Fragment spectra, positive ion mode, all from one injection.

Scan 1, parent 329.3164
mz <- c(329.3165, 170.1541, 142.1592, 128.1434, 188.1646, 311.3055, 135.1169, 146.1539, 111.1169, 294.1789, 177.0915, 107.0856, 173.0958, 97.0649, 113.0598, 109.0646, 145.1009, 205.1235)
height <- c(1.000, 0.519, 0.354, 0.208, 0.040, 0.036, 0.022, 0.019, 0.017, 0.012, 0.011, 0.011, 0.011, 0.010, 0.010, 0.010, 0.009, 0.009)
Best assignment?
C19H41N2O2+; most likely C19H40N2O2 as [M+H]+. No structure assigned. It comes off at 7.2 min.
Peak assignments: 329.3165 = C19H41N2O2+ (precursor) | 311.3055 = C19H39N2O+ (loss of H2O) | 188.1646 = C10H22NO2+ | 170.1541 = C10H20NO+ | 142.1592 = C9H20N+ | 135.1169 = C10H15+ | 128.1434 = C8H18N+

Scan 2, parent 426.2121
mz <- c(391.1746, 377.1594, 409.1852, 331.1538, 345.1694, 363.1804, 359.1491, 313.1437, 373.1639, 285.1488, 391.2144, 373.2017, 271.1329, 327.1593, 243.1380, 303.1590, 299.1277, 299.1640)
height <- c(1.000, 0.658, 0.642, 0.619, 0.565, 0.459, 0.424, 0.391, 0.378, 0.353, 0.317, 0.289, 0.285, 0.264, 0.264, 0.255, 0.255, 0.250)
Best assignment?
C21H32NO8+; most likely C21H28O8 as [M+NH4]+. No structure assigned. It comes off at 7.3 min.
Peak assignments: 409.1852 = C21H29O8+ (loss of NH3) | 391.1746 = C21H27O7+ (loss of H2O + NH3) | 377.1594 = C20H25O7+ (loss of CH7NO) | 373.1639 = C21H25O6+ (loss of 2 H2O + NH3) | 363.1804 = C20H27O6+ (loss of CH5NO2) | 359.1491 = C20H23O6+ (loss of CH9NO2) | 345.1694 = C20H25O5+ (loss of CH7NO3) | 331.1538 = C19H23O5+ (loss of C2H9NO3) | 327.1593 = C20H23O4+ (loss of CH9NO4) | 313.1437 = C19H21O4+ | 303.1590 = C18H23O4+ | 299.1640 = C19H23O3+ | 299.1277 = C18H19O4+ | 285.1488 = C18H21O3+ | 243.1380 = C16H19O2+

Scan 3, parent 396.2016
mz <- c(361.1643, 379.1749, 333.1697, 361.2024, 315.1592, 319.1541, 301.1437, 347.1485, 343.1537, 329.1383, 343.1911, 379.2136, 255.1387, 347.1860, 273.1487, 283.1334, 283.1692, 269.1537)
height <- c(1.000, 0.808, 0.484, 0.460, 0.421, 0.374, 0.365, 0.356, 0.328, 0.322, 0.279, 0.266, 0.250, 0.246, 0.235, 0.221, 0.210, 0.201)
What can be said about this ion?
C20H30NO7+; most likely C20H26O7 as [M+NH4]+. No structure assigned. It comes off at 7.4 min.
Peak assignments: 379.1749 = C20H27O7+ (loss of NH3) | 361.1643 = C20H25O6+ (loss of H2O + NH3) | 347.1485 = C19H23O6+ (loss of CH7NO) | 343.1537 = C20H23O5+ (loss of 2 H2O + NH3) | 333.1697 = C19H25O5+ (loss of CH5NO2) | 329.1383 = C19H21O5+ (loss of CH9NO2) | 319.1541 = C18H23O5+ (loss of C2H7NO2) | 315.1592 = C19H23O4+ (loss of CH7NO3) | 301.1437 = C18H21O4+ (loss of C2H9NO3) | 283.1692 = C19H23O2+ | 283.1334 = C18H19O3+ | 273.1487 = C17H21O3+ | 269.1537 = C18H21O2+ | 255.1387 = C17H19O2+

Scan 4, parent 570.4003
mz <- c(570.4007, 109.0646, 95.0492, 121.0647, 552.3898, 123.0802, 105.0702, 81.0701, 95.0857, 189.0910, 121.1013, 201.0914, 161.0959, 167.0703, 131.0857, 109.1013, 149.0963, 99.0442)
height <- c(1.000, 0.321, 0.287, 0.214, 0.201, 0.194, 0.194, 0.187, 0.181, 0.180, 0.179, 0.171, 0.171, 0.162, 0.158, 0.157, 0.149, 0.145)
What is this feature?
Best ion formula, uncertain: C31H56NO8+. It comes off at 7.3 min.
Peak assignments: 570.4007 = C31H56NO8+ (precursor) | 552.3898 = C31H54NO7+ (loss of H2O) | 201.0914 = C13H13O2+ | 189.0910 = C12H13O2+ | 167.0703 = C9H11O3+ | 161.0959 = C11H13O+ | 149.0963 = C10H13O+ | 131.0857 = C10H11+ | 123.0802 = C8H11O+ | 121.1013 = C9H13+ | 121.0647 = C8H9O+ | 109.1013 = C8H13+ | 109.0646 = C7H9O+ | 105.0702 = C8H9+ | 99.0442 = C5H7O2+ | 95.0857 = C7H11+ | 95.0492 = C6H7O+ | 81.0701 = C6H9+
Ranked candidates for C31H52O8 [M+NH4]+: CCC(O)C(C)C(O)C(C)CC(C)C=CC=C(C)C1OC(=O)CC(O)CCC(C)(O)C(OC(C)=O)C=CC1C 13% | CCC(O)C(C)C(C)C(O)CC(C)C=CC=C(C)C1OC(=O)CC(O)CCC(C)(O)C(OC(C)=O)C=CC1C 11% | something else 76%

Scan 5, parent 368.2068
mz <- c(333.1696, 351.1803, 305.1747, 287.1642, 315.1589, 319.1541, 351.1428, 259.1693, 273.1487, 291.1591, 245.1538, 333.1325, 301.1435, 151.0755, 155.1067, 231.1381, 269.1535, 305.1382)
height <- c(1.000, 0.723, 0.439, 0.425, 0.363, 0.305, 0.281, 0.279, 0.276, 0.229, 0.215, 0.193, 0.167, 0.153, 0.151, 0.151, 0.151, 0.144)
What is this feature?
Composition C19H30NO6+; not identified further. It comes off at 7.3 min.
Peak assignments: 351.1803 = C19H27O6+ (loss of NH3) | 333.1696 = C19H25O5+ (loss of H2O + NH3) | 319.1541 = C18H23O5+ (loss of CH7NO) | 315.1589 = C19H23O4+ (loss of 2 H2O + NH3) | 305.1747 = C18H25O4+ (loss of CH5NO2) | 305.1382 = C17H21O5+ (loss of C2H9NO) | 301.1435 = C18H21O4+ (loss of CH9NO2) | 291.1591 = C17H23O4+ (loss of C2H7NO2) | 287.1642 = C18H23O3+ (loss of CH7NO3) | 273.1487 = C17H21O3+ (loss of C2H9NO3) | 269.1535 = C18H21O2+ (loss of CH9NO4) | 259.1693 = C17H23O2+ | 245.1538 = C16H21O2+ | 231.1381 = C15H19O2+ | 155.1067 = C9H15O2+ | 151.0755 = C9H11O2+

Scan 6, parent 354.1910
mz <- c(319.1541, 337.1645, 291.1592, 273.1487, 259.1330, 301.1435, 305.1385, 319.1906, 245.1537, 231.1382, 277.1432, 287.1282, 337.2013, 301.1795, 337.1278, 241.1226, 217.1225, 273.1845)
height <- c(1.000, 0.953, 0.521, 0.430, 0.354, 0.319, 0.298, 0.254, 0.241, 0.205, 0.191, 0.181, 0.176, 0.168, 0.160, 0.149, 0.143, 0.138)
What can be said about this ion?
C18H28NO6+; most likely C18H24O6 as [M+NH4]+. No structure assigned. It comes off at 7.2 min.
Peak assignments: 337.1645 = C18H25O6+ (loss of NH3) | 319.1541 = C18H23O5+ (loss of H2O + NH3) | 305.1385 = C17H21O5+ (loss of CH7NO) | 301.1435 = C18H21O4+ (loss of 2 H2O + NH3) | 291.1592 = C17H23O4+ (loss of CH5NO2) | 287.1282 = C17H19O4+ (loss of CH9NO2) | 277.1432 = C16H21O4+ (loss of C2H7NO2) | 273.1487 = C17H21O3+ (loss of CH7NO3) | 259.1330 = C16H19O3+ (loss of C2H9NO3) | 245.1537 = C16H21O2+ | 241.1226 = C16H17O2+ | 231.1382 = C15H19O2+ | 217.1225 = C14H17O2+

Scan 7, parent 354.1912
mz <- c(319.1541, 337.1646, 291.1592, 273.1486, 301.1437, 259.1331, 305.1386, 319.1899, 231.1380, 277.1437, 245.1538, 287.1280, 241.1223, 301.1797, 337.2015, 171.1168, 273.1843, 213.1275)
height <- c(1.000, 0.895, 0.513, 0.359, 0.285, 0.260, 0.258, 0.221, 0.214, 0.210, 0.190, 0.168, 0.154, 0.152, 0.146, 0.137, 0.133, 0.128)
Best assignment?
C18H28NO6+; most likely C18H24O6 as [M+NH4]+. No structure assigned. It comes off at 7.3 min.
Peak assignments: 337.1646 = C18H25O6+ (loss of NH3) | 319.1541 = C18H23O5+ (loss of H2O + NH3) | 305.1386 = C17H21O5+ (loss of CH7NO) | 301.1437 = C18H21O4+ (loss of 2 H2O + NH3) | 291.1592 = C17H23O4+ (loss of CH5NO2) | 287.1280 = C17H19O4+ (loss of CH9NO2) | 277.1437 = C16H21O4+ (loss of C2H7NO2) | 273.1486 = C17H21O3+ (loss of CH7NO3) | 259.1331 = C16H19O3+ (loss of C2H9NO3) | 245.1538 = C16H21O2+ | 241.1223 = C16H17O2+ | 231.1380 = C15H19O2+ | 213.1275 = C15H17O+ | 171.1168 = C13H15+

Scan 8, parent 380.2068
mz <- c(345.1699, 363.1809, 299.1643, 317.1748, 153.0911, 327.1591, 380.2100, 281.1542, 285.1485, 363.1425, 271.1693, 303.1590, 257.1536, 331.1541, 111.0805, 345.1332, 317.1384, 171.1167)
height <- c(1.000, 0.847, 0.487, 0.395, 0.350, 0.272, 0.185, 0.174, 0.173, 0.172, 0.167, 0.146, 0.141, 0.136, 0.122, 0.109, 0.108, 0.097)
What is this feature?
C20H30NO6+; most likely C20H26O6 as [M+NH4]+. No structure assigned. It comes off at 7.2 min.
Peak assignments: 380.2100 = C20H30NO6+ (precursor) | 363.1809 = C20H27O6+ (loss of NH3) | 345.1699 = C20H25O5+ (loss of H2O + NH3) | 331.1541 = C19H23O5+ (loss of CH7NO) | 327.1591 = C20H23O4+ (loss of 2 H2O + NH3) | 317.1748 = C19H25O4+ (loss of CH5NO2) | 317.1384 = C18H21O5+ (loss of C2H9NO) | 303.1590 = C18H23O4+ (loss of C2H7NO2) | 299.1643 = C19H23O3+ (loss of CH7NO3) | 285.1485 = C18H21O3+ (loss of C2H9NO3) | 281.1542 = C19H21O2+ (loss of CH9NO4) | 271.1693 = C18H23O2+ | 257.1536 = C17H21O2+ | 171.1167 = C13H15+ | 153.0911 = C9H13O2+ | 111.0805 = C7H11O+

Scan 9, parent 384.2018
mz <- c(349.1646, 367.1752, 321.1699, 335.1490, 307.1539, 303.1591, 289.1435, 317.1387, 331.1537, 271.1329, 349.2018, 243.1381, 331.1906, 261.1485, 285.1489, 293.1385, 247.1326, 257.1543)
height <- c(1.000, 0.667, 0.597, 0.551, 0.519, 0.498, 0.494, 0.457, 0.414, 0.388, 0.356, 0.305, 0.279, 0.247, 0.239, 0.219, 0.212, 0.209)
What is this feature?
C19H30NO7+; most likely C19H26O7 as [M+NH4]+. No structure assigned. It comes off at 7.2 min.
Peak assignments: 367.1752 = C19H27O7+ (loss of NH3) | 349.1646 = C19H25O6+ (loss of H2O + NH3) | 335.1490 = C18H23O6+ (loss of CH7NO) | 331.1537 = C19H23O5+ (loss of 2 H2O + NH3) | 321.1699 = C18H25O5+ (loss of CH5NO2) | 317.1387 = C18H21O5+ (loss of CH9NO2) | 307.1539 = C17H23O5+ (loss of C2H7NO2) | 303.1591 = C18H23O4+ (loss of CH7NO3) | 293.1385 = C16H21O5+ (loss of C3H9NO2) | 289.1435 = C17H21O4+ (loss of C2H9NO3) | 285.1489 = C18H21O3+ (loss of CH9NO4) | 271.1329 = C17H19O3+ | 261.1485 = C16H21O3+ | 257.1543 = C17H21O2+ | 247.1326 = C15H19O3+ | 243.1381 = C16H19O2+

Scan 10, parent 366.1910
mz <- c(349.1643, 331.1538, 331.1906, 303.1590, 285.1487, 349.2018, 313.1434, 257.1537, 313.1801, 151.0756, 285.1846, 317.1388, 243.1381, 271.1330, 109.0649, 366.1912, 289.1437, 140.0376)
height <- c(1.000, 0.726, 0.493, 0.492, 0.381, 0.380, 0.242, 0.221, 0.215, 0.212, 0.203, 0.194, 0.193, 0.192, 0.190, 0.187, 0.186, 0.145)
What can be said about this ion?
C19H28NO6+; most likely C19H24O6 as [M+NH4]+. No structure assigned. It comes off at 7.3 min.
Peak assignments: 366.1912 = C19H28NO6+ (precursor) | 349.1643 = C19H25O6+ (loss of NH3) | 331.1538 = C19H23O5+ (loss of H2O + NH3) | 317.1388 = C18H21O5+ (loss of CH7NO) | 313.1434 = C19H21O4+ (loss of 2 H2O + NH3) | 303.1590 = C18H23O4+ (loss of CH5NO2) | 289.1437 = C17H21O4+ (loss of C2H7NO2) | 285.1487 = C18H21O3+ (loss of CH7NO3) | 271.1330 = C17H19O3+ (loss of C2H9NO3) | 257.1537 = C17H21O2+ | 243.1381 = C16H19O2+ | 151.0756 = C9H11O2+ | 109.0649 = C7H9O+

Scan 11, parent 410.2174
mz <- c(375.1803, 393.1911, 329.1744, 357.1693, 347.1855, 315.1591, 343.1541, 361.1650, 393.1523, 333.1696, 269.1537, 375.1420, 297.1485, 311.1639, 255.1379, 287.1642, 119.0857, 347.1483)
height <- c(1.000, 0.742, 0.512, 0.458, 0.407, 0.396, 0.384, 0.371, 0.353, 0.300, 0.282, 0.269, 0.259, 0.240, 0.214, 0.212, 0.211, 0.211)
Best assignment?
C21H32NO7+; most likely C21H28O7 as [M+NH4]+. No structure assigned. It comes off at 7.3 min.
Peak assignments: 393.1911 = C21H29O7+ (loss of NH3) | 375.1803 = C21H27O6+ (loss of H2O + NH3) | 361.1650 = C20H25O6+ (loss of CH7NO) | 357.1693 = C21H25O5+ (loss of 2 H2O + NH3) | 347.1855 = C20H27O5+ (loss of CH5NO2) | 347.1483 = C19H23O6+ (loss of C2H9NO) | 343.1541 = C20H23O5+ (loss of CH9NO2) | 333.1696 = C19H25O5+ (loss of C2H7NO2) | 329.1744 = C20H25O4+ (loss of CH7NO3) | 315.1591 = C19H23O4+ (loss of C2H9NO3) | 311.1639 = C20H23O3+ (loss of CH9NO4) | 297.1485 = C19H21O3+ | 287.1642 = C18H23O3+ | 269.1537 = C18H21O2+ | 119.0857 = C9H11+

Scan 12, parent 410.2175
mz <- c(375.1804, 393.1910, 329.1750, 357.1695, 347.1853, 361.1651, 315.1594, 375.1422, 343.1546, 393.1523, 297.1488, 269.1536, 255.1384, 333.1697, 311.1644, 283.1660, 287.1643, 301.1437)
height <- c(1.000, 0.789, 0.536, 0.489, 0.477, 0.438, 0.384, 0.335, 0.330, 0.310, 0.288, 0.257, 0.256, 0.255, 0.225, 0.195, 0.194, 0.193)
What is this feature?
C21H32NO7+; most likely C21H28O7 as [M+NH4]+. No structure assigned. It comes off at 7.2 min.
Peak assignments: 393.1910 = C21H29O7+ (loss of NH3) | 375.1804 = C21H27O6+ (loss of H2O + NH3) | 361.1651 = C20H25O6+ (loss of CH7NO) | 357.1695 = C21H25O5+ (loss of 2 H2O + NH3) | 347.1853 = C20H27O5+ (loss of CH5NO2) | 343.1546 = C20H23O5+ (loss of CH9NO2) | 333.1697 = C19H25O5+ (loss of C2H7NO2) | 329.1750 = C20H25O4+ (loss of CH7NO3) | 315.1594 = C19H23O4+ (loss of C2H9NO3) | 311.1644 = C20H23O3+ (loss of CH9NO4) | 301.1437 = C18H21O4+ | 297.1488 = C19H21O3+ | 287.1643 = C18H23O3+ | 269.1536 = C18H21O2+

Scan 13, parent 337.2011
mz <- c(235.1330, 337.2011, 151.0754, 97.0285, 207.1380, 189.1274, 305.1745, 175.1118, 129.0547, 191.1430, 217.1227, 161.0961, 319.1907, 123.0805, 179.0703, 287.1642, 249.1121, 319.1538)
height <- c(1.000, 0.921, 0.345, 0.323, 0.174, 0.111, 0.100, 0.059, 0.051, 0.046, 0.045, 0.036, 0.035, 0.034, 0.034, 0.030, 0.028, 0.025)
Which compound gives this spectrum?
C19H29O5+; most likely C19H28O5 as [M+H]+. No structure assigned. It comes off at 7.3 min.
Peak assignments: 337.2011 = C19H29O5+ (precursor) | 305.1745 = C18H25O4+ (loss of CH4O) | 235.1330 = C14H19O3+ | 217.1227 = C14H17O2+ | 207.1380 = C13H19O2+ | 191.1430 = C13H19O+ | 189.1274 = C13H17O+ | 175.1118 = C12H15O+ | 151.0754 = C9H11O2+ | 129.0547 = C6H9O3+ | 97.0285 = C5H5O2+

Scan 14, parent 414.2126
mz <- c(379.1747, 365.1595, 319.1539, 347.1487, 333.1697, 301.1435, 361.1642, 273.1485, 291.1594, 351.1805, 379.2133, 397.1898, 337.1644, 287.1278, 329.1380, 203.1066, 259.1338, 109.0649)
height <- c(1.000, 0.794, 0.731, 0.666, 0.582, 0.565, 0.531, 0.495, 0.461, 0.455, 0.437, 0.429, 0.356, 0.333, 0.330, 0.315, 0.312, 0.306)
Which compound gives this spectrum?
C20H32NO8+; most likely C20H28O8 as [M+NH4]+. No structure assigned. It comes off at 7.3 min.
Peak assignments: 379.1747 = C20H27O7+ (loss of H2O + NH3) | 365.1595 = C19H25O7+ (loss of CH7NO) | 361.1642 = C20H25O6+ (loss of 2 H2O + NH3) | 351.1805 = C19H27O6+ (loss of CH5NO2) | 347.1487 = C19H23O6+ (loss of CH9NO2) | 337.1644 = C18H25O6+ (loss of C2H7NO2) | 333.1697 = C19H25O5+ (loss of CH7NO3) | 329.1380 = C19H21O5+ (loss of CH11NO3) | 319.1539 = C18H23O5+ (loss of C2H9NO3) | 301.1435 = C18H21O4+ | 291.1594 = C17H23O4+ | 287.1278 = C17H19O4+ | 273.1485 = C17H21O3+ | 203.1066 = C13H15O2+ | 109.0649 = C7H9O+

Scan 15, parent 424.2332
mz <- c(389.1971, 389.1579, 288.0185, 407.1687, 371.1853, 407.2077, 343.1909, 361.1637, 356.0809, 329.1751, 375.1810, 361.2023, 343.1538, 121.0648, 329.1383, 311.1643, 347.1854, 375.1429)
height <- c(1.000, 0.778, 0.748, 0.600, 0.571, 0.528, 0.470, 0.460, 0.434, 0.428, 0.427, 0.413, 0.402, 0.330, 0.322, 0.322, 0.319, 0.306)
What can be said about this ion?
Composition C22H34NO7+; not identified further. It comes off at 7.4 min.
Peak assignments: 407.2077 = C22H31O7+ (loss of NH3) | 389.1971 = C22H29O6+ (loss of H2O + NH3) | 375.1810 = C21H27O6+ (loss of CH7NO) | 371.1853 = C22H27O5+ (loss of 2 H2O + NH3) | 361.1637 = C20H25O6+ (loss of C2H9NO) | 347.1854 = C20H27O5+ (loss of C2H7NO2) | 343.1909 = C21H27O4+ (loss of CH7NO3) | 343.1538 = C20H23O5+ (loss of C2H11NO2) | 329.1751 = C20H25O4+ (loss of C2H9NO3) | 329.1383 = C19H21O5+ (loss of C3H13NO2) | 311.1643 = C20H23O3+ | 121.0648 = C8H9O+

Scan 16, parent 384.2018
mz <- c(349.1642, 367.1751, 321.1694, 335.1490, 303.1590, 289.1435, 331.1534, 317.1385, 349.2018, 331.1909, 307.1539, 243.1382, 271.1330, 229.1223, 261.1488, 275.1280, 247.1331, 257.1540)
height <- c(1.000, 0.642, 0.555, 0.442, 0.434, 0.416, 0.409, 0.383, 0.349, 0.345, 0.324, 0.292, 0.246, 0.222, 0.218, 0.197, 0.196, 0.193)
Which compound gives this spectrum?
C19H30NO7+; most likely C19H26O7 as [M+NH4]+. No structure assigned. It comes off at 7.3 min.
Peak assignments: 367.1751 = C19H27O7+ (loss of NH3) | 349.1642 = C19H25O6+ (loss of H2O + NH3) | 335.1490 = C18H23O6+ (loss of CH7NO) | 331.1534 = C19H23O5+ (loss of 2 H2O + NH3) | 321.1694 = C18H25O5+ (loss of CH5NO2) | 317.1385 = C18H21O5+ (loss of CH9NO2) | 307.1539 = C17H23O5+ (loss of C2H7NO2) | 303.1590 = C18H23O4+ (loss of CH7NO3) | 289.1435 = C17H21O4+ (loss of C2H9NO3) | 275.1280 = C16H19O4+ | 271.1330 = C17H19O3+ | 261.1488 = C16H21O3+ | 257.1540 = C17H21O2+ | 247.1331 = C15H19O3+ | 243.1382 = C16H19O2+

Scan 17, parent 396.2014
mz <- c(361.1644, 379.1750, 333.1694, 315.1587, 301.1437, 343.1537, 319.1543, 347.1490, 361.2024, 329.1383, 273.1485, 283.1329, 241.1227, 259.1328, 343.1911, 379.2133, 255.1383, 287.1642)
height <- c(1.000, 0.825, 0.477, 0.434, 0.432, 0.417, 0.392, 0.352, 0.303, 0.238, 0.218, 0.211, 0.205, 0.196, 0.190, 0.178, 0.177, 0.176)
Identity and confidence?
C20H30NO7+; most likely C20H26O7 as [M+NH4]+. No structure assigned. It comes off at 7.3 min.
Peak assignments: 379.1750 = C20H27O7+ (loss of NH3) | 361.1644 = C20H25O6+ (loss of H2O + NH3) | 347.1490 = C19H23O6+ (loss of CH7NO) | 343.1537 = C20H23O5+ (loss of 2 H2O + NH3) | 333.1694 = C19H25O5+ (loss of CH5NO2) | 329.1383 = C19H21O5+ (loss of CH9NO2) | 319.1543 = C18H23O5+ (loss of C2H7NO2) | 315.1587 = C19H23O4+ (loss of CH7NO3) | 301.1437 = C18H21O4+ (loss of C2H9NO3) | 287.1642 = C18H23O3+ | 283.1329 = C18H19O3+ | 273.1485 = C17H21O3+ | 259.1328 = C16H19O3+ | 255.1383 = C17H19O2+

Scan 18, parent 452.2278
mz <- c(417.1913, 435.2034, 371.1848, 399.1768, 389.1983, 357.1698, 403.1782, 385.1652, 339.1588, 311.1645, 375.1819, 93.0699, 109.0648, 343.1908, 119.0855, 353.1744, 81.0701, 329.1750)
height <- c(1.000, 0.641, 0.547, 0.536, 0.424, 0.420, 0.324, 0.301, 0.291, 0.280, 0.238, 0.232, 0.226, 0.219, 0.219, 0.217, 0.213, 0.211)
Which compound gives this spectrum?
C23H34NO8+; most likely C23H30O8 as [M+NH4]+. No structure assigned. It comes off at 7.2 min.
Peak assignments: 417.1913 = C23H29O7+ (loss of H2O + NH3) | 385.1652 = C22H25O6+ (loss of CH9NO2) | 371.1848 = C22H27O5+ (loss of CH7NO3) | 357.1698 = C21H25O5+ (loss of C2H9NO3) | 353.1744 = C22H25O4+ (loss of CH9NO4) | 343.1908 = C21H27O4+ | 339.1588 = C21H23O4+ | 329.1750 = C20H25O4+ | 311.1645 = C20H23O3+ | 119.0855 = C9H11+ | 109.0648 = C7H9O+ | 93.0699 = C7H9+ | 81.0701 = C6H9+

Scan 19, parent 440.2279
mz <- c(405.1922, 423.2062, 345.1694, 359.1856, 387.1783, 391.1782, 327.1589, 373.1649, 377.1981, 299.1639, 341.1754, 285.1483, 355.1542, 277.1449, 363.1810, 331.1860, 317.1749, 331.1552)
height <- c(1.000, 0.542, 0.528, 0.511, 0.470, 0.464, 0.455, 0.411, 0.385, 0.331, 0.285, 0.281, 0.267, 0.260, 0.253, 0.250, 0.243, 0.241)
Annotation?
C22H34NO8+; most likely C22H30O8 as [M+NH4]+. No structure assigned. It comes off at 7.4 min.
Peak assignments: 405.1922 = C22H29O7+ (loss of H2O + NH3) | 373.1649 = C21H25O6+ (loss of CH9NO2) | 363.1810 = C20H27O6+ (loss of C2H7NO2) | 359.1856 = C21H27O5+ (loss of CH7NO3) | 355.1542 = C21H23O5+ (loss of CH11NO3) | 345.1694 = C20H25O5+ (loss of C2H9NO3) | 341.1754 = C21H25O4+ (loss of CH9NO4) | 331.1552 = C19H23O5+ | 327.1589 = C20H23O4+ | 317.1749 = C19H25O4+ | 299.1639 = C19H23O3+

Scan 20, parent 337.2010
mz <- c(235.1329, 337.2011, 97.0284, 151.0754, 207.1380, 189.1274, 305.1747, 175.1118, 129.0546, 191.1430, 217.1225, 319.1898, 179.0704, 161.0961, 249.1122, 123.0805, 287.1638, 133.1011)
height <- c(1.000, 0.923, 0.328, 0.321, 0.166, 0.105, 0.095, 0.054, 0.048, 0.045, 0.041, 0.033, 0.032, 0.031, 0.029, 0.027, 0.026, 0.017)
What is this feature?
Composition C19H29O5+; not identified further. It comes off at 7.4 min.
Peak assignments: 337.2011 = C19H29O5+ (precursor) | 305.1747 = C18H25O4+ (loss of CH4O) | 235.1329 = C14H19O3+ | 217.1225 = C14H17O2+ | 207.1380 = C13H19O2+ | 191.1430 = C13H19O+ | 189.1274 = C13H17O+ | 175.1118 = C12H15O+ | 151.0754 = C9H11O2+ | 129.0546 = C6H9O3+ | 97.0284 = C5H5O2+

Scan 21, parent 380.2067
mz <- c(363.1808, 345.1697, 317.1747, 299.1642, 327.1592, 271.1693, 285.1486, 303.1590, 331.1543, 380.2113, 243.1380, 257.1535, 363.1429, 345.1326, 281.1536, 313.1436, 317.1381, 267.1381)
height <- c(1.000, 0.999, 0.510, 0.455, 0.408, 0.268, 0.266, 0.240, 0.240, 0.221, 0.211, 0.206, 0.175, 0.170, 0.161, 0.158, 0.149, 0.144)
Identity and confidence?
C20H30NO6+; most likely C20H26O6 as [M+NH4]+. No structure assigned. It comes off at 7.3 min.
Peak assignments: 380.2113 = C20H30NO6+ (precursor) | 363.1808 = C20H27O6+ (loss of NH3) | 345.1697 = C20H25O5+ (loss of H2O + NH3) | 331.1543 = C19H23O5+ (loss of CH7NO) | 327.1592 = C20H23O4+ (loss of 2 H2O + NH3) | 317.1747 = C19H25O4+ (loss of CH5NO2) | 317.1381 = C18H21O5+ (loss of C2H9NO) | 313.1436 = C19H21O4+ (loss of CH9NO2) | 303.1590 = C18H23O4+ (loss of C2H7NO2) | 299.1642 = C19H23O3+ (loss of CH7NO3) | 285.1486 = C18H21O3+ (loss of C2H9NO3) | 281.1536 = C19H21O2+ (loss of CH9NO4) | 271.1693 = C18H23O2+ | 267.1381 = C18H19O2+ | 257.1535 = C17H21O2+ | 243.1380 = C16H19O2+

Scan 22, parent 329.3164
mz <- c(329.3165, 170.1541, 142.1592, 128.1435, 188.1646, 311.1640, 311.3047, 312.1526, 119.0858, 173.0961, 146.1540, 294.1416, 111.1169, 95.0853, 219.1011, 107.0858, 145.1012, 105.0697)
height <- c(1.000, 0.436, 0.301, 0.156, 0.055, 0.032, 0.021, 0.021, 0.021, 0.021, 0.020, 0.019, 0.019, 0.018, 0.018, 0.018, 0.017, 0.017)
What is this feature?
C19H41N2O2+; most likely C19H40N2O2 as [M+H]+. No structure assigned. It comes off at 7.3 min.
Peak assignments: 329.3165 = C19H41N2O2+ (precursor) | 188.1646 = C10H22NO2+ | 170.1541 = C10H20NO+ | 146.1540 = C8H20NO+ | 142.1592 = C9H20N+ | 128.1435 = C8H18N+ | 119.0858 = C9H11+ | 111.1169 = C8H15+ | 107.0858 = C8H11+ | 95.0853 = C7H11+

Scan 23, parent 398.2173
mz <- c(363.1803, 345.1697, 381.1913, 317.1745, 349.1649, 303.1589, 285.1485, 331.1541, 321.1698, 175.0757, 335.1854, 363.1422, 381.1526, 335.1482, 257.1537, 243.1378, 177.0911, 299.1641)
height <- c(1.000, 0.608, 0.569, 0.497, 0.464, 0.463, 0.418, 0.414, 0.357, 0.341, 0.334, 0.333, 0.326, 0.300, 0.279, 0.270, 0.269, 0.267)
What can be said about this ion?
C20H32NO7+; most likely C20H28O7 as [M+NH4]+. No structure assigned. It comes off at 7.4 min.
Peak assignments: 381.1913 = C20H29O7+ (loss of NH3) | 363.1803 = C20H27O6+ (loss of H2O + NH3) | 349.1649 = C19H25O6+ (loss of CH7NO) | 345.1697 = C20H25O5+ (loss of 2 H2O + NH3) | 335.1854 = C19H27O5+ (loss of CH5NO2) | 335.1482 = C18H23O6+ (loss of C2H9NO) | 331.1541 = C19H23O5+ (loss of CH9NO2) | 321.1698 = C18H25O5+ (loss of C2H7NO2) | 317.1745 = C19H25O4+ (loss of CH7NO3) | 303.1589 = C18H23O4+ (loss of C2H9NO3) | 299.1641 = C19H23O3+ (loss of CH9NO4) | 285.1485 = C18H21O3+ | 257.1537 = C17H21O2+ | 177.0911 = C11H13O2+ | 175.0757 = C11H11O2+

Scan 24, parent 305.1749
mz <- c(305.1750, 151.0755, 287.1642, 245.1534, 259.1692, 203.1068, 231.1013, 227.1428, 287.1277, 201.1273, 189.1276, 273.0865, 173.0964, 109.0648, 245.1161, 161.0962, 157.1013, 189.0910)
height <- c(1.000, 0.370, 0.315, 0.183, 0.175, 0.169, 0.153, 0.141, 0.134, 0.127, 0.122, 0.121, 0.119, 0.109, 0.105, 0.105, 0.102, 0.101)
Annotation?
Composition C18H25O4+; not identified further. It comes off at 7.4 min.
Peak assignments: 305.1750 = C18H25O4+ (precursor) | 287.1642 = C18H23O3+ (loss of H2O) | 259.1692 = C17H23O2+ (loss of CH2O2) | 245.1534 = C16H21O2+ (loss of C2H4O2) | 231.1013 = C14H15O3+ (loss of C4H10O) | 227.1428 = C16H19O+ (loss of C2H6O3) | 203.1068 = C13H15O2+ | 201.1273 = C14H17O+ | 189.1276 = C13H17O+ | 189.0910 = C12H13O2+ | 173.0964 = C12H13O+ | 161.0962 = C11H13O+ | 157.1013 = C12H13+ | 151.0755 = C9H11O2+ | 109.0648 = C7H9O+

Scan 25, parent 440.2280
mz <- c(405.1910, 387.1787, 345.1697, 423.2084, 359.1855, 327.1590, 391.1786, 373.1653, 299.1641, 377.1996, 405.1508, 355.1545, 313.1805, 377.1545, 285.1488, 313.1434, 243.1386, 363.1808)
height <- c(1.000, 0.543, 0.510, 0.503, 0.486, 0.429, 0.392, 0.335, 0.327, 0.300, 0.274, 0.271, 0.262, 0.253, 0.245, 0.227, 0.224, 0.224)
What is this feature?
C22H34NO8+; most likely C22H30O8 as [M+NH4]+. No structure assigned. It comes off at 7.2 min.
Peak assignments: 405.1910 = C22H29O7+ (loss of H2O + NH3) | 373.1653 = C21H25O6+ (loss of CH9NO2) | 363.1808 = C20H27O6+ (loss of C2H7NO2) | 359.1855 = C21H27O5+ (loss of CH7NO3) | 355.1545 = C21H23O5+ (loss of CH11NO3) | 345.1697 = C20H25O5+ (loss of C2H9NO3) | 327.1590 = C20H23O4+ | 313.1805 = C20H25O3+ | 313.1434 = C19H21O4+ | 299.1641 = C19H23O3+ | 243.1386 = C16H19O2+

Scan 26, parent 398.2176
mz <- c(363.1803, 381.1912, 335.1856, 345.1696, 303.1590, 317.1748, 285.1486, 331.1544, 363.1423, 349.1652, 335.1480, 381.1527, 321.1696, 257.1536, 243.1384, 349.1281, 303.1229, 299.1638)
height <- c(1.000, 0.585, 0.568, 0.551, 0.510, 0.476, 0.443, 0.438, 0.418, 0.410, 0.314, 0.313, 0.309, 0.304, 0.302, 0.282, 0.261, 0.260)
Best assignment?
C20H32NO7+; most likely C20H28O7 as [M+NH4]+. No structure assigned. It comes off at 7.2 min.
Peak assignments: 381.1912 = C20H29O7+ (loss of NH3) | 363.1803 = C20H27O6+ (loss of H2O + NH3) | 349.1652 = C19H25O6+ (loss of CH7NO) | 345.1696 = C20H25O5+ (loss of 2 H2O + NH3) | 335.1856 = C19H27O5+ (loss of CH5NO2) | 331.1544 = C19H23O5+ (loss of CH9NO2) | 321.1696 = C18H25O5+ (loss of C2H7NO2) | 317.1748 = C19H25O4+ (loss of CH7NO3) | 303.1590 = C18H23O4+ (loss of C2H9NO3) | 303.1229 = C17H19O5+ (loss of C3H13NO2) | 299.1638 = C19H23O3+ (loss of CH9NO4) | 285.1486 = C18H21O3+ | 257.1536 = C17H21O2+

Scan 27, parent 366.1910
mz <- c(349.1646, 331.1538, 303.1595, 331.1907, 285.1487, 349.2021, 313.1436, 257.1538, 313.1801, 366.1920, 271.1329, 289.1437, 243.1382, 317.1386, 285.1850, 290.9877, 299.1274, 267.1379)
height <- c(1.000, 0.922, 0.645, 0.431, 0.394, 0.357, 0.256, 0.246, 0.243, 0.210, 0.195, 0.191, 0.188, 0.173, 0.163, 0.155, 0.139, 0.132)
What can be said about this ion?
C19H28NO6+; most likely C19H24O6 as [M+NH4]+. No structure assigned. It comes off at 7.2 min.
Peak assignments: 366.1920 = C19H28NO6+ (precursor) | 349.1646 = C19H25O6+ (loss of NH3) | 331.1538 = C19H23O5+ (loss of H2O + NH3) | 317.1386 = C18H21O5+ (loss of CH7NO) | 313.1436 = C19H21O4+ (loss of 2 H2O + NH3) | 303.1595 = C18H23O4+ (loss of CH5NO2) | 299.1274 = C18H19O4+ (loss of CH9NO2) | 289.1437 = C17H21O4+ (loss of C2H7NO2) | 285.1487 = C18H21O3+ (loss of CH7NO3) | 271.1329 = C17H19O3+ (loss of C2H9NO3) | 267.1379 = C18H19O2+ (loss of CH9NO4) | 257.1538 = C17H21O2+ | 243.1382 = C16H19O2+

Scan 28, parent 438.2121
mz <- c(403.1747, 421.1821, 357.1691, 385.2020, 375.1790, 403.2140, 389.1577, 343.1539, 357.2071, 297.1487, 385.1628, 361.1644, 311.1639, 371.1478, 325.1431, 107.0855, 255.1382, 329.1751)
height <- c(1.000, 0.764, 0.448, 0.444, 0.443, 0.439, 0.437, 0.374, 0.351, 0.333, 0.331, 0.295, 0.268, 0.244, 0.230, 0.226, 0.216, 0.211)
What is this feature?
C22H32NO8+; most likely C22H28O8 as [M+NH4]+. No structure assigned. It comes off at 7.3 min.
Peak assignments: 403.1747 = C22H27O7+ (loss of H2O + NH3) | 361.1644 = C20H25O6+ (loss of C2H7NO2) | 357.1691 = C21H25O5+ (loss of CH7NO3) | 343.1539 = C20H23O5+ (loss of C2H9NO3) | 329.1751 = C20H25O4+ | 325.1431 = C20H21O4+ | 311.1639 = C20H23O3+ | 297.1487 = C19H21O3+ | 255.1382 = C17H19O2+ | 107.0855 = C8H11+

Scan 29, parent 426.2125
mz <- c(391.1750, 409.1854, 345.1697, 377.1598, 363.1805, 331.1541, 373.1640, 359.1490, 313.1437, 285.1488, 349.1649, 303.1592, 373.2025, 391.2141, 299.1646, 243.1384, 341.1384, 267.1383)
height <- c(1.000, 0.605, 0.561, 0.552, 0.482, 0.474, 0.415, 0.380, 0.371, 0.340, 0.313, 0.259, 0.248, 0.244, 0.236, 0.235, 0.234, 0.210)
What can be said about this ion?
C21H32NO8+; most likely C21H28O8 as [M+NH4]+. No structure assigned. It comes off at 7.2 min.
Peak assignments: 409.1854 = C21H29O8+ (loss of NH3) | 391.1750 = C21H27O7+ (loss of H2O + NH3) | 377.1598 = C20H25O7+ (loss of CH7NO) | 373.1640 = C21H25O6+ (loss of 2 H2O + NH3) | 363.1805 = C20H27O6+ (loss of CH5NO2) | 359.1490 = C20H23O6+ (loss of CH9NO2) | 349.1649 = C19H25O6+ (loss of C2H7NO2) | 345.1697 = C20H25O5+ (loss of CH7NO3) | 341.1384 = C20H21O5+ (loss of CH11NO3) | 331.1541 = C19H23O5+ (loss of C2H9NO3) | 313.1437 = C19H21O4+ | 303.1592 = C18H23O4+ | 299.1646 = C19H23O3+ | 285.1488 = C18H21O3+ | 267.1383 = C18H19O2+ | 243.1384 = C16H19O2+

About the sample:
Source given for the study: Ocean Environmental Samples
Instrument: Q Exactive
Method: Q Exactive LC-MS
Study: 220420 PlumesBlooms EnvMetabOrbi
